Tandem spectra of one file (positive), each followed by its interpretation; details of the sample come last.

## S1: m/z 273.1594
145.1009 [5](C11H13+ (loss of C5H8N2O2)) 146.1088 [5] 183.1165 [6](C14H15+ (loss of C2H6N2O2)) 186.0910 [21](C12H12NO+ (loss of C4H9NO)) 214.1223 [13](C14H16NO+ (loss of C2H5NO)) 228.1379 [100](C15H18NO+ (loss of CH3NO)) 229.1413 [10] 256.1327 [13](C16H18NO2+ (loss of NH3)) 273.1592 [13](precursor)
Assignment: The ion is C16H21N2O2+. tR 4.3 min.

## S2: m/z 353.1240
155.0602 [10](C10H7N2+ (loss of C8H10N2O4)) 218.0559 [21](C10H8N3O3+ (loss of C8H9NO)) 236.0664 [8](C10H10N3O4+ (loss of C8H7N)) 247.0736 [5] 254.0720 [5] 264.0766 [100](C15H10N3O2+ (loss of C3H7NO2)) 265.0810 [10] 313.1519 [27] 326.1133 [33](C17H16N3O4+ (loss of HCN)) 335.1139 [7](C18H15N4O3+ (loss of H2O))
Assignment: C18H17N4O4+; most likely C18H16N4O4 as [M+H]+. No structure assigned. tR 4.4 min.

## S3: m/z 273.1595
145.1010 [6](C11H13+ (loss of C5H8N2O2)) 146.1088 [5] 159.1167 [5](C12H15+ (loss of C4H6N2O2)) 183.1166 [6](C14H15+ (loss of C2H6N2O2)) 186.0911 [28](C12H12NO+ (loss of C4H9NO)) 214.1223 [11](C14H16NO+ (loss of C2H5NO)) 228.1381 [100](C15H18NO+ (loss of CH3NO)) 229.1414 [8] 256.1329 [14](C16H18NO2+ (loss of NH3)) 273.1593 [15](precursor)
Assignment: The ion is C16H21N2O2+. tR 4.4 min.

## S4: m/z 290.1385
147.0803 [20](C10H11O+ (loss of C6H9NO3)) 174.0913 [57](C11H12NO+ (loss of C5H8O3)) 176.1069 [50](C11H14NO+ (loss of C5H6O3)) 184.0756 [39](C12H10NO+ (loss of C4H10O3)) 202.0860 [100](C12H12NO2+ (loss of C4H8O2)) 203.0892 [23] 226.1225 [37](C15H16NO+ (loss of CH2O2 + H2O)) 228.1382 [29](C15H18NO+ (loss of CH2O3)) 246.1487 [29](C15H20NO2+ (loss of CO2)) 272.1278 [31](C16H18NO3+ (loss of H2O))
Assignment: Best formula C16H19NO4 as [M+H]+; not identified further. tR 4.4 min.

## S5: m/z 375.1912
145.1012 [7](C11H13+) 159.1167 [5](C12H15+) 172.0756 [12](C11H10NO+) 183.1168 [8](C14H15+ (loss of C6H12N2O5)) 186.0912 [51](C12H12NO+ (loss of C8H15NO4)) 214.1224 [5](C14H16NO+ (loss of C6H11NO4)) 228.1382 [100](C15H18NO+ (loss of C5H9NO4)) 229.1417 [8] 230.1538 [8](C15H20NO+ (loss of C5H7NO4)) 256.1331 [24](C16H18NO2+ (loss of C4H9NO3))
Assignment: C20H27N2O5+; most likely C20H26N2O5 as [M+H]+. No structure assigned. tR 4.4 min.

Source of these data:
Organism or sample type: Streptomyces sp.
MS platform: Q Exactive
Sample: time: 14 days; material: culture extract; medium: ISP-2 agar; extract: methanol; method: C18 reversed phase, positive mode DDA, Q Exactive
Data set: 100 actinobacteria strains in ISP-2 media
